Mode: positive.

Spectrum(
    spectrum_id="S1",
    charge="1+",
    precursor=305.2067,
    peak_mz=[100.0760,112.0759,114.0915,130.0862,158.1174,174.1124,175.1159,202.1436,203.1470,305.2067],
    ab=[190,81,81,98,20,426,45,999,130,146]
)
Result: Ion C14H29N2O5+; neutral C14H28N2O5, RDBE 2; structure open. Retention 0.3 min.
Peak formulas, by exact mass: 305.2067 C14H29N2O5+ precursor | 202.1436 C10H20NO3+ (C4H9NO2 lost) | 174.1124 C8H16NO3+ (C6H13NO2 lost) | 130.0862 C6H12NO2+ (C8H17NO3 lost) | 114.0915 C6H12NO+ (C8H17NO4 lost) | 112.0759 C6H10NO+ (C8H19NO4 lost) | 100.0760 C5H10NO+

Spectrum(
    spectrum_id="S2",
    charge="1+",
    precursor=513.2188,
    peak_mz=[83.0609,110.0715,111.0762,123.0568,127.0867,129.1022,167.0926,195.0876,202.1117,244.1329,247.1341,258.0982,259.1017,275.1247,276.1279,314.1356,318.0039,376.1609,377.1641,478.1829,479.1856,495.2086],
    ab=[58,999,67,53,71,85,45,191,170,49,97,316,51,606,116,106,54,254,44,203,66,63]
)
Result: C23H29N8O6+; most likely C23H28N8O6 as [M+H]+. No structure assigned. Likely class: Polypeptides. Estimated probability 0.97. Retention 0.5 min.
Possible structures for C23H28N8O6 [M+H]+ (probability): NC(Cc1cnc[nH]1)C(=O)NC(Cc1cnc[nH]1)C(=O)NCC(=O)NC(Cc1ccc(O)cc1)C(=O)O (in silico): 0.20 | none of these: 0.80
Peak formulas, by exact mass: 495.2086 C23H27N8O5+ (H2O lost) | 478.1829 C23H24N7O5+ (H2O + NH3 lost) | 247.1341 C15H19O3+ | 244.1329 C15H18NO2+ | 202.1117 C12H14N2O+• | 129.1022 C6H13N2O+ | 127.0867 C6H11N2O+ | 110.0715 C5H8N3+ | 83.0609 C4H7N2+

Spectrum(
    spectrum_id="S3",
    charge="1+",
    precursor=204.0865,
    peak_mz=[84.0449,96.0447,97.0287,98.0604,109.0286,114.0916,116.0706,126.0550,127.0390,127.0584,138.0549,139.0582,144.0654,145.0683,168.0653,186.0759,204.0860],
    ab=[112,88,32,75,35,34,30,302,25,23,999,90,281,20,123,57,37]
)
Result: Neutral formula C8H15NO6 ([M+H-H2O]+); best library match N-acetylglucosamine, SMILES CC(O)=NC1C(O)OC(CO)C(O)C1O. Could also be N-Acetyl-D-Mannosamine (CC(O)=NC(C=O)C(O)C(O)C(O)CO). Retention 0.5 min.
Peak formulas, by exact mass: 204.0860 C8H14NO5+ precursor | 186.0759 C8H12NO4+ (H2O lost) | 168.0653 C8H10NO3+ (2 H2O lost) | 144.0654 C6H10NO3+ (C2H4O2 lost) | 138.0549 C7H8NO2+ (CH6O3 lost) | 127.0390 C6H7O3+ (C2H7NO2 lost) | 126.0550 C6H8NO2+ (C2H6O3 lost) | 109.0286 C6H5O2+ (C2H9NO3 lost) | 98.0604 C5H8NO+ (C3H6O4 lost) | 97.0287 C5H5O2+ (C3H9NO3 lost) | 96.0447 C5H6NO+ (C3H8O4 lost) | 84.0449 C4H6NO+ (C4H8O4 lost)

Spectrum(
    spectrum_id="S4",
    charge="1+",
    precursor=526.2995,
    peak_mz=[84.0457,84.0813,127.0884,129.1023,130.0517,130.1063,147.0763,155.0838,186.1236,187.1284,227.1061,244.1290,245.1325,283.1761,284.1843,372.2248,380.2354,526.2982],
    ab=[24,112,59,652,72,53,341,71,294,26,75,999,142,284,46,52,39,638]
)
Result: C23H40N7O7+; most likely C23H39N7O7 as [M+H]+. No structure assigned. Likely class: Polypeptides. Estimated probability 0.97. Retention 1.2 min.
Peak formulas, by exact mass: 526.2982 C23H40N7O7+ precursor | 372.2248 C16H30N5O5+ (C7H10N2O2 lost) | 284.1843 C11H22N7O2+ | 244.1290 C10H18N3O4+ | 186.1236 C8H16N3O2+ | 147.0763 C5H11N2O3+ | 129.1023 C6H13N2O+ | 84.0813 C5H10N+

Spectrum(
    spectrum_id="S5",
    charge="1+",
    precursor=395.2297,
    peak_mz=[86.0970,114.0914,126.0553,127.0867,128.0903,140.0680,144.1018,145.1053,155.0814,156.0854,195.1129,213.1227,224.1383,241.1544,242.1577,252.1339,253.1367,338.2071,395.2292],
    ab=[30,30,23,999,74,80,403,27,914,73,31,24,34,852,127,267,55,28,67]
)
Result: C19H31N4O5+; most likely C19H30N4O5 as [M+H]+. No structure assigned. Estimated probability 0.99. Retention 1.9 min.
Possible structures for C19H30N4O5 [M+H]+ (probability): CCOC(=O)C1CCCN1C(=O)C1CCCN1C(=O)C1CCCN1C(=O)CN (in silico): 0.20 | none of these: 0.80
Peak formulas, by exact mass: 395.2292 C19H31N4O5+ precursor | 252.1339 C12H18N3O3+ (C7H13NO2 lost) | 241.1544 C12H21N2O3+ (C7H10N2O2 lost) | 144.1018 C7H14NO2+ | 127.0867 C6H11N2O+

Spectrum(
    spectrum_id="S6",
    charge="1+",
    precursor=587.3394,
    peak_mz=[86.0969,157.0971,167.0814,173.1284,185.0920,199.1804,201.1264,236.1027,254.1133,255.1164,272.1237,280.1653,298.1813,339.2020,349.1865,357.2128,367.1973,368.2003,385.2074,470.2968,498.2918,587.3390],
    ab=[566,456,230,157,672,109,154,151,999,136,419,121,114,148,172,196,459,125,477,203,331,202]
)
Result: C26H47N6O9+; most likely C26H46N6O9 as [M+H]+. No structure assigned. Likely class: Polypeptides. Estimated probability 0.97. Retention 2.4 min.
Peak formulas, by exact mass: 587.3390 C26H47N6O9+ precursor | 498.2918 C23H40N5O7+ (C3H7NO2 lost) | 470.2968 C22H40N5O6+ (C4H7NO3 lost) | 298.1813 C19H24NO2+ | 280.1653 C14H22N3O3+ | 272.1237 C11H18N3O5+ | 254.1133 C11H16N3O4+ | 236.1027 C11H14N3O3+ | 201.1264 C12H15N3+• | 199.1804 C11H23N2O+ | 185.0920 C8H13N2O3+ | 173.1284 C8H17N2O2+ | 167.0814 C8H11N2O2+ | 157.0971 C7H13N2O2+ | 86.0969 C5H12N+

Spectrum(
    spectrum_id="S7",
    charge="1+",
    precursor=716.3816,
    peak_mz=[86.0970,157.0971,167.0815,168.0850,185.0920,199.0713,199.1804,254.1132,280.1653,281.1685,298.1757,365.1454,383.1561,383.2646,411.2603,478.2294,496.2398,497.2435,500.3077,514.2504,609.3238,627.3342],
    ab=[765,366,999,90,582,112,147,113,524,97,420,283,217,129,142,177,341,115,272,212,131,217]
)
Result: C31H54N7O12+; most likely C31H53N7O12 as [M+H]+. No structure assigned. Likely class: Polypeptides. Estimated probability 0.96. Retention 2.4 min.
Peak formulas, by exact mass: 627.3342 C28H47N6O10+ (C3H7NO2 lost) | 609.3238 C28H45N6O9+ (C3H9NO3 lost) | 280.1653 C14H22N3O3+ | 254.1132 C11H16N3O4+ | 199.1804 C11H23N2O+ | 199.0713 C8H11N2O4+ | 185.0920 C8H13N2O3+ | 167.0815 C8H11N2O2+ | 157.0971 C7H13N2O2+ | 86.0970 C5H12N+

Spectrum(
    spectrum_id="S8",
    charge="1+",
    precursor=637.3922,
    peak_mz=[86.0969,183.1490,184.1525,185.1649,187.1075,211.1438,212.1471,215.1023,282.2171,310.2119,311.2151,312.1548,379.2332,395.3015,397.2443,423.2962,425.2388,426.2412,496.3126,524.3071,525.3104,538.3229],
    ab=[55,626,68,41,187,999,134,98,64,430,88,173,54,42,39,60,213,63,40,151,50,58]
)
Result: C31H53N6O8+; most likely C31H52N6O8 as [M+H]+. No structure assigned. Estimated probability 0.96. Retention 2.9 min.
Peak formulas, by exact mass: 538.3229 C26H44N5O7+ (C5H9NO lost) | 524.3071 C25H42N5O7+ (C6H11NO lost) | 496.3126 C24H42N5O6+ (C7H11NO2 lost) | 215.1023 C9H15N2O4+ | 211.1438 C11H19N2O2+ | 187.1075 C8H15N2O3+ | 185.1649 C10H21N2O+ | 183.1490 C10H19N2O+ | 86.0969 C5H12N+

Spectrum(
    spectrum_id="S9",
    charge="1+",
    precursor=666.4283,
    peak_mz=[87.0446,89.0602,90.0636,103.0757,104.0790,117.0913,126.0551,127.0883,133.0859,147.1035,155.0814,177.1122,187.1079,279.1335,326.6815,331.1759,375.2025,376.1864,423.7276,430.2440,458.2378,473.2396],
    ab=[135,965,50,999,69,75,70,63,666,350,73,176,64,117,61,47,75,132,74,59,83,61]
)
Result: C29H64NO15+; most likely C29H60O15 as [M+NH4]+. No structure assigned. Estimated probability 0.99. Retention 3.0 min.
Possible structures for C29H60O15 [M+NH4]+ (probability): COCCOCCOCCOCCOCCOCCOCCOCCOCCOCCOCCOCCOCCOCCO: 0.30 | none of these: 0.70
Peak formulas, by exact mass: 331.1759 C16H27O7+ | 177.1122 C8H17O4+ | 133.0859 C6H13O3+ | 117.0913 C6H13O2+ | 103.0757 C5H11O2+ | 89.0602 C4H9O2+ | 87.0446 C4H7O2+

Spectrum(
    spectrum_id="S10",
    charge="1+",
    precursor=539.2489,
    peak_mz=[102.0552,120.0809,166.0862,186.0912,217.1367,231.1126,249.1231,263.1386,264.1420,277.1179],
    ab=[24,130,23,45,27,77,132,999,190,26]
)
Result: Ion formula C28H35N4O7+; adduct and structure open. Estimated probability 1.00. Retention 3.2 min.
Peak formulas, by exact mass: 263.1386 C14H19N2O3+ | 249.1231 C13H17N2O3+ | 231.1126 C13H15N2O2+ | 186.0912 C12H12NO+ | 120.0809 C8H10N+

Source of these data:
Organism or sample type: Homo sapiens
Instrument: Q Exactive
Preparation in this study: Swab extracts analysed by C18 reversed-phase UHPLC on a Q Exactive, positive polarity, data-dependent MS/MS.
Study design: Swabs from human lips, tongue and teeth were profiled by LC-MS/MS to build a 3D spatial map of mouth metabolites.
Method: C18 RP-UHPLC, Q Exactive, positive mode
Material: mouth swab
Study: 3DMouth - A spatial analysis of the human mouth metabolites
Tags: Human, Swab, Mouth, Teeth
Repository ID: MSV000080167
